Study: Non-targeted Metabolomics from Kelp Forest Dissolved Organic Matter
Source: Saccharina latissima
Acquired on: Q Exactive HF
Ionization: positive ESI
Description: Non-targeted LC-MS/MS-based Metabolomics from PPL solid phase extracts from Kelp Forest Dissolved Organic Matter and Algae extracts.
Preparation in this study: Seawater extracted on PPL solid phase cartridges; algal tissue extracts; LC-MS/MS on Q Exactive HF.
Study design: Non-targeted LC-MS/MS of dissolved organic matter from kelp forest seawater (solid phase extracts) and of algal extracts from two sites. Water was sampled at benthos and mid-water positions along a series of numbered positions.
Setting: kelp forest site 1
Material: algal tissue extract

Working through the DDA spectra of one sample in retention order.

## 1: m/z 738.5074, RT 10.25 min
Vs [over 50%]: 57.071 [C4H9+],67.055 [C5H7+],69.071 [C5H9+],79.055 [C6H7+],81.070 [C6H9+],83.086 [C6H11+],91.055 [C7H7+],93.070 [C7H9+],95.086 [C7H11+],311.257,313.273,597.489 [C39H65O4+]
S [20 to 50%]: 105.070 [C8H9+],119.086 [C9H11+]
Annotation?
The ion is C41H73NO8P+. Likely class: Glycerophospholipids. Estimated probability 1.00.

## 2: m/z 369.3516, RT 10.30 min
Vs [over 50%]: 81.070 [C6H9+],95.086 [C7H11+],109.102 [C8H13+],135.117 [C10H15+],147.117 [C11H15+],161.133 [C12H17+],369.351 [C27H45+ precursor]
S [20 to 50%]: 69.071 [C5H9+],83.086 [C6H11+],121.101 [C9H13+],123.117 [C9H15+],133.101 [C10H13+],149.132 [C11H17+],175.148 [C13H19+]
Which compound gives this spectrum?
The ion is C27H45+. Likely class: Steroids and steroid derivatives. Estimated probability 1.00.

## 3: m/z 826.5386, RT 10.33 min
Vs [over 50%]: 184.073 [C5H15NO4P+]
S [20 to 50%]: 86.097 [C5H12N+]
M [5 to 20%]: 125.000 [C2H6O4P+]
W [up to 5%]: 60.081 [C3H10N+],71.074,104.107
Identity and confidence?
Fragments are those of a phosphatidylcholine. Mass fits PC 40:10, C48H76NO8P, as [M+H]+. Sum composition; the individual chains are not resolved.

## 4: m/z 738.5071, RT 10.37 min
Vs [over 50%]: 67.055 [C5H7+],69.071 [C5H9+],79.055 [C6H7+],81.070 [C6H9+],91.055 [C7H7+],95.086 [C7H11+],311.258,597.486
S [20 to 50%]: 55.055 [C4H7+],57.071 [C4H9+],83.086 [C6H11+],93.070 [C7H9+],313.274 [C19H37O3+],738.508 [C41H73NO8P+ precursor]
Best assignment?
The ion is C41H73NO8P+. Likely class: Glycerophospholipids. Estimated probability 1.00.

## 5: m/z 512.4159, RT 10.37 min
Vs [over 50%]: 89.060 [C4H9O2+],133.086 [C6H13O3+]
M [5 to 20%]: 177.112 [C8H17O4+],327.202 [C14H31O8+]
W [up to 5%]: 57.071,71.086,87.045,107.071,130.087,217.043,217.070,239.150,283.176
Identity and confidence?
C26H58NO8+; most likely C26H54O8 as [M+NH4]+. No structure assigned. Likely class: Organooxygen compounds. Estimated probability 0.96.
Candidates for C26H54O8 [M+NH4]+, with the chance of each: 0.30 Dodecylheptaglycol, CCCCCCCCCCCCOCCOCCOCCOCCOCCOCCOCCO | 0.05 CCCCCCCCCCC(C)OCCOCCOCCOCCOCCOCCOCCO (in silico) | 0.65 not listed

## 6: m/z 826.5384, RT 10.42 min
Vs [over 50%]: 184.073 [C5H15NO4P+]
S [20 to 50%]: 86.097 [C5H12N+]
M [5 to 20%]: 125.000 [C2H6O4P+]
W [up to 5%]: 60.081 [C3H10N+],71.074,104.107
Annotation?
phosphatidylcholine; PC 40:10; C48H76NO8P; [M+H]+. Sum composition; the individual chains are not resolved.

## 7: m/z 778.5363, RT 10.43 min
Vs [over 50%]: 86.097 [C5H12N+],146.982 [C2H5NaO4P+]
S [20 to 50%]: 184.074,595.470
M [5 to 20%]: 57.071 [C4H9+],67.055 [C5H7+],71.074,71.086 [C5H11+],81.071 [C6H9+],93.070 [C7H9+],95.086 [C7H11+],573.488,719.463 [C39H69NaO8P+ loss of C3H9N]
W [up to 5%]: 69.071 [C5H9+]
Best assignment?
C42H78NNaO8P+; most likely C42H78NO8P as [M+Na]+. No structure assigned. Likely class: Glycerophospholipids. Estimated probability 0.95.

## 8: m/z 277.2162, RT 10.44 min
Vs [over 50%]: 93.070 [C7H9+],121.101 [C9H13+],135.117 [C10H15+],277.216 [C18H29O2+ precursor]
S [20 to 50%]: 67.055 [C5H7+],79.055 [C6H7+],81.070 [C6H9+],95.086 [C7H11+],107.086 [C8H11+],109.101 [C8H13+],133.101 [C10H13+],147.117 [C11H15+],149.133 [C11H17+],163.148 [C12H19+]
Annotation?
The ion is C18H29O2+. Estimated probability 1.00.

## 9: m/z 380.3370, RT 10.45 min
Vs [over 50%]: 74.097,89.060
S [20 to 50%]: 133.086,195.123 [C8H19O5+]
M [5 to 20%]: 57.071 [C4H9+],107.070 [C4H11O3+]
W [up to 5%]: 71.086,121.101,151.097 [C6H15O4+],153.984,177.112,261.936,303.313,303.344
Identity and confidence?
The ion is C20H46NO5+. Likely class: Organooxygen compounds. Estimated probability 0.97.

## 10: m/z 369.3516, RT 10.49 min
Vs [over 50%]: 81.070 [C6H9+],95.086 [C7H11+],109.102 [C8H13+],135.117 [C10H15+],147.117 [C11H15+],161.132 [C12H17+],369.351 [C27H45+ precursor]
S [20 to 50%]: 69.071 [C5H9+],83.086 [C6H11+],107.086 [C8H11+],121.101 [C9H13+],133.101 [C10H13+],149.133 [C11H17+],175.148 [C13H19+]
What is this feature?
The ion is C27H45+. Likely class: Steroids and steroid derivatives. Estimated probability 1.00.

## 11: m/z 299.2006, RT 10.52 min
Vs [over 50%]: 281.190 [C20H25O+ loss of H2O],299.201 [C20H27O2+ precursor]
S [20 to 50%]: 93.070 [C7H9+],119.086 [C9H11+],129.070 [C10H9+],131.086 [C10H11+],143.086 [C11H11+],145.101 [C11H13+],157.101 [C12H13+],169.101 [C13H13+],171.117 [C13H15+],197.133 [C15H17+],215.143 [C15H19O+ loss of C5H8O],263.179 [C20H23+ loss of 2 H2O]
Best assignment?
The ion is C20H27O2+. Estimated probability 1.00.

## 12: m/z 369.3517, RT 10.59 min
Vs [over 50%]: 81.070 [C6H9+],95.086 [C7H11+],109.101 [C8H13+],135.117 [C10H15+],147.117 [C11H15+],161.133 [C12H17+],369.351 [C27H45+ precursor]
S [20 to 50%]: 69.071 [C5H9+],83.086 [C6H11+],107.086 [C8H11+],121.101 [C9H13+],123.117 [C9H15+],149.133 [C11H17+],175.148 [C13H19+]
What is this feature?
The ion is C27H45+. Likely class: Steroids and steroid derivatives. Estimated probability 1.00.

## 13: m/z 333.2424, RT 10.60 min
Vs [over 50%]: 71.086 [C5H11+],99.081 [C6H11O+]
S [20 to 50%]: 91.055 [C7H7+],117.070 [C9H9+],119.086 [C9H11+],169.101 [C13H13+],187.112 [C13H15O+]
M [5 to 20%]: 67.055 [C5H7+],81.071 [C6H9+],93.070 [C7H9+],143.086 [C11H11+],145.101 [C11H13+],151.112 [C10H15O+],203.143 [C14H19O+]
Which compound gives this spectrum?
The ion is C21H33O3+. Estimated probability 1.00.

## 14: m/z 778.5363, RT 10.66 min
Vs [over 50%]: 86.097 [C5H12N+],146.982 [C2H5NaO4P+],184.073
S [20 to 50%]: 595.469
M [5 to 20%]: 57.071 [C4H9+],67.055 [C5H7+],71.086 [C5H11+],81.071 [C6H9+],95.086 [C7H11+],109.102 [C8H13+],121.102 [C9H13+],125.000,573.487 [C35H66NaO4+],719.457
What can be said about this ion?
C42H78NNaO8P+; most likely C42H78NO8P as [M+Na]+. No structure assigned. Likely class: Glycerophospholipids. Estimated probability 0.95.

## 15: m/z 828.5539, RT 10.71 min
Vs [over 50%]: 184.073 [C5H15NO4P+]
S [20 to 50%]: 86.097 [C5H12N+]
M [5 to 20%]: 125.000 [C2H6O4P+]
W [up to 5%]: 60.081 [C3H10N+],71.074,104.107
Annotation?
Lipid: PC 40:9 (C48H78NO8P, [M+H]+).

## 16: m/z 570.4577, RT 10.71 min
Vs [over 50%]: 89.060 [C4H9O2+],133.086 [C6H13O3+]
M [5 to 20%]: 57.071 [C4H9+],177.112 [C8H17O4+],303.339
W [up to 5%]: 73.065,74.097,85.102,87.045,174.867,234.270,234.296,246.892,371.227
What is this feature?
C29H64NO9+; most likely C29H60O9 as [M+NH4]+. No structure assigned. Likely class: Organooxygen compounds. Estimated probability 0.94.
Candidates for C29H60O9 [M+NH4]+, with the chance of each: 0.26 CCCCCCCCCCCC(C)OCCOCCOCCOCCOCCOCCOCCOCCO | 0.14 CCCCCCCCCCCCCOCCOCCOCCOCCOCCOCCOCCOCCO | 0.04 CCCCCCCCCCC(CC)OCCOCCOCCOCCOCCOCCOCCOCCO (in silico) | 0.03 CCCCCCC(CCCCCC)OCCOCCOCCOCCOCCOCCOCCOCCO (in silico) | 0.53 not listed

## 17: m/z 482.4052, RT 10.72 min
Vs [over 50%]: 89.060
S [20 to 50%]: 133.086
M [5 to 20%]: 57.071 [C4H9+],71.086 [C5H11+],74.097,85.102 [C6H13+],177.112,283.175
W [up to 5%]: 73.066,87.045,107.070,195.124,239.148,370.666
Annotation?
C25H56NO7+; most likely C25H52O7 as [M+NH4]+. No structure assigned. Likely class: Organooxygen compounds. Estimated probability 0.98.
Candidates for C25H52O7 [M+NH4]+, with the chance of each: 0.30 CCCCCCCCCCCCCOCCOCCOCCOCCOCCOCCO | 0.11 CC(C)CCCCCCCCCCOCCOCCOCCOCCOCCOCCO | 0.59 not listed

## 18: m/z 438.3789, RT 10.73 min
Vs [over 50%]: 89.060,133.086
S [20 to 50%]: 239.149 [C10H23O6+]
M [5 to 20%]: 57.071 [C4H9+],71.086 [C5H11+],74.097,85.102 [C6H13+],177.112,303.325
W [up to 5%]: 107.071,121.158,130.086,195.122 [C8H19O5+],258.774
Identity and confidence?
C23H52NO6+; most likely C23H48O6 as [M+NH4]+. No structure assigned. Likely class: Organooxygen compounds. Estimated probability 0.93.
Candidates for C23H48O6 [M+NH4]+, with the chance of each: 0.19 2-[2-[2-[2-(2-tridecoxyethoxy)ethoxy]ethoxy]ethoxy]ethanol, CCCCCCCCCCCCCOCCOCCOCCOCCOCCO | 0.13 CCCCCCCCCCCC(C)OCCOCCOCCOCCOCCO (in silico) | 0.68 not listed

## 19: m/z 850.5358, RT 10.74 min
Vs [over 50%]: 86.097 [C5H12N+],146.982 [C2H5NaO4P+],667.469 [C36H69NaO7P+]
M [5 to 20%]: 67.055 [C5H7+],71.074,79.055 [C6H7+],81.070 [C6H9+],91.055 [C7H7+],93.070 [C7H9+],95.086 [C7H11+],105.070 [C8H9+],119.086 [C9H11+],131.086 [C10H11+],791.463 [C45H69NaO8P+ loss of C3H9N]
Which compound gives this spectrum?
C48H78NNaO8P+; most likely C48H78NO8P as [M+Na]+. No structure assigned. Likely class: Glycerophospholipids. Estimated probability 0.92.

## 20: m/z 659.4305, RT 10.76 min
Vs [over 50%]: 109.101 [C8H13+]
M [5 to 20%]: 67.055 [C5H7+],105.070 [C8H9+],107.086 [C8H11+],119.086 [C9H11+],121.101 [C9H13+],133.101 [C10H13+],135.080 [C9H11O+],143.086 [C11H11+],145.101 [C11H13+],147.080 [C10H11O+],149.096 [C10H13O+],157.101 [C12H13+],159.080 [C11H11O+]
What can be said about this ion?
Neutral formula C42H58O6 ([M+H]+); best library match Fucoxanthin, SMILES CC(=O)OC1CC(C)(C)C(=C=CC(C)=CC=CC(C)=CC=CC=C(C)C=CC=C(C)C(=O)CC23OC2(C)CC(O)CC3(C)C)C(C)(O)C1. Compound class: Lipids and lipid-like molecules > Prenol lipids.

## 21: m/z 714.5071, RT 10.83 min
Vs [over 50%]: 57.071 [C4H9+],74.097 [C4H12N+],81.071 [C6H9+],95.086 [C7H11+],573.488 [C37H65O4+]
S [20 to 50%]: 67.055 [C5H7+],69.070 [C5H9+],71.086 [C5H11+],79.055 [C6H7+],83.086 [C6H11+],85.102 [C6H13+],93.070 [C7H9+],184.073 [C5H15NO4P+],561.395
What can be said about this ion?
The ion is C39H73NO8P+. Likely class: Glycerophospholipids. Estimated probability 0.99.

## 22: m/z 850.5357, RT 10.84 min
Vs [over 50%]: 86.097 [C5H12N+],146.982 [C2H5NaO4P+],667.469 [C36H69NaO7P+]
M [5 to 20%]: 67.055 [C5H7+],71.074,79.055 [C6H7+],81.070 [C6H9+],91.055 [C7H7+],93.070 [C7H9+],95.086 [C7H11+],105.070 [C8H9+],119.086 [C9H11+],131.086 [C10H11+],791.464 [C45H69NaO8P+ loss of C3H9N]
What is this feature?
C48H78NNaO8P+; most likely C48H78NO8P as [M+Na]+. No structure assigned. Likely class: Glycerophospholipids. Estimated probability 0.92.

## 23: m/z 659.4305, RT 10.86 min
Vs [over 50%]: 109.102 [C8H13+]
M [5 to 20%]: 67.055 [C5H7+],107.086 [C8H11+],119.086 [C9H11+],121.101 [C9H13+],133.101 [C10H13+],135.081 [C9H11O+],143.086 [C11H11+],145.101 [C11H13+],147.080 [C10H11O+],149.096 [C10H13O+],157.101 [C12H13+],161.096 [C11H13O+],171.117 [C13H15+]
Best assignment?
Level 2: Fucoxanthin | C42H58O6 | [M+H]+ | CC(=O)OC1CC(C)(C)C(=C=CC(C)=CC=CC(C)=CC=CC=C(C)C=CC=C(C)C(=O)CC23OC2(C)CC(O)CC3(C)C)C(C)(O)C1. Compound class: Prenol lipids.

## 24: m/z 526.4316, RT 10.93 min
Vs [over 50%]: 89.060,133.086
M [5 to 20%]: 74.097,177.113,303.345,327.202 [C14H31O8+]
W [up to 5%]: 70.971,224.269,312.295
Identity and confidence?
C27H60NO8+; most likely C27H56O8 as [M+NH4]+. No structure assigned. Likely class: Organooxygen compounds. Estimated probability 0.96.
Candidates for C27H56O8 [M+NH4]+, with the chance of each: 0.19 CCCCCCCCCCCCCOCCOCCOCCOCCOCCOCCOCCO | 0.10 CCCCCCCCCCCC(C)OCCOCCOCCOCCOCCOCCOCCO (in silico) | 0.71 not listed

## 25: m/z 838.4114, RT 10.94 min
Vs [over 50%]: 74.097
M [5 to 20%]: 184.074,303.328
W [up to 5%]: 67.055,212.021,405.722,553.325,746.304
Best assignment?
Unknown.

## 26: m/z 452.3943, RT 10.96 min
Vs [over 50%]: 89.060
S [20 to 50%]: 57.071 [C4H9+],74.097,133.086
M [5 to 20%]: 71.086 [C5H11+],85.102 [C6H13+],239.149 [C10H23O6+],303.313
W [up to 5%]: 68.909,73.065 [C4H9O+],97.102,157.800,207.231,399.669
What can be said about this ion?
The ion is C24H54NO6+. Likely class: Organooxygen compounds. Estimated probability 1.00.

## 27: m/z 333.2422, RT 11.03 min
Vs [over 50%]: 67.055 [C5H7+],79.055 [C6H7+],81.070 [C6H9+],91.055 [C7H7+],93.070 [C7H9+],95.086 [C7H11+],105.070 [C8H9+]
S [20 to 50%]: 55.055 [C4H7+],57.034 [C3H5O+],69.070 [C5H9+],107.086 [C8H11+],119.086 [C9H11+],121.101 [C9H13+],133.101 [C10H13+]
Identity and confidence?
The ion is C21H33O3+. Estimated probability 1.00.

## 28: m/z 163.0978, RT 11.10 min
Vs [over 50%]: 54.035 [C3H4N+],81.045 [C4H5N2+ loss of C4H6N2],122.072 [C6H8N3+ loss of C2H3N],163.098 [C8H11N4+ precursor]
S [20 to 50%]: 136.087 [C7H10N3+ loss of HCN]
M [5 to 20%]: 82.053,95.061 [C5H7N2+ loss of C3H4N2],123.079,140.082
W [up to 5%]: 66.033,83.060,97.076,107.086,121.076
What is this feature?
The ion is C8H11N4+. Estimated probability 1.00.

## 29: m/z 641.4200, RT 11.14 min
Vs [over 50%]: 165.091 [C10H13O2+],203.143 [C14H19O+],221.154 [C14H21O2+]
S [20 to 50%]: 74.097,93.070 [C7H9+],107.086 [C8H11+],119.086 [C9H11+],121.101 [C9H13+],145.101 [C11H13+],147.081 [C10H11O+],149.096 [C10H13O+],157.101 [C12H13+],215.143 [C15H19O+],286.193 [C19H26O2+•]
Best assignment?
The ion is C42H57O5+. Estimated probability 0.95.

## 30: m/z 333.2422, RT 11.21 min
Vs [over 50%]: 67.055 [C5H7+],79.055 [C6H7+],81.070 [C6H9+],91.055 [C7H7+],93.070 [C7H9+],95.086 [C7H11+],105.070 [C8H9+],119.086 [C9H11+]
S [20 to 50%]: 57.034 [C3H5O+],69.070 [C5H9+],107.086 [C8H11+],121.101 [C9H13+],133.101 [C10H13+],333.243 [C21H33O3+ precursor]
Which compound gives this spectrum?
The ion is C21H33O3+. Estimated probability 1.00.

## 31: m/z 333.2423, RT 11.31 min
Vs [over 50%]: 67.055 [C5H7+],79.055 [C6H7+],81.070 [C6H9+],91.055 [C7H7+],93.070 [C7H9+],95.086 [C7H11+]
S [20 to 50%]: 55.055 [C4H7+],57.034 [C3H5O+],69.071 [C5H9+],105.070 [C8H9+],107.086 [C8H11+],119.086 [C9H11+],121.101 [C9H13+],133.101 [C10H13+]
What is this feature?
The ion is C21H33O3+. Estimated probability 1.00.

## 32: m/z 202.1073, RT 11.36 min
Vs [over 50%]: 73.029 [C3H5O2+],202.108 [C9H16NO4+ precursor]
S [20 to 50%]: 130.086 [C6H12NO2+ loss of C3H4O2],161.082 [C7H13O4+ loss of C2H3N]
W [up to 5%]: 79.030,84.081,93.045,119.061,120.056,134.071,156.102,179.093
Which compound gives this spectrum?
The ion is C9H16NO4+. Likely class: Carboxylic acids and derivatives. Estimated probability 0.99.

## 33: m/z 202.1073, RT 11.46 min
Vs [over 50%]: 73.029 [C3H5O2+]
S [20 to 50%]: 130.086 [C6H12NO2+ loss of C3H4O2],202.107 [C9H16NO4+ precursor]
M [5 to 20%]: 161.082 [C7H13O4+ loss of C2H3N]
W [up to 5%]: 84.081,93.045,120.056,156.102,179.093
Which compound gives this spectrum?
The ion is C9H16NO4+. Likely class: Carboxylic acids and derivatives. Estimated probability 0.99.
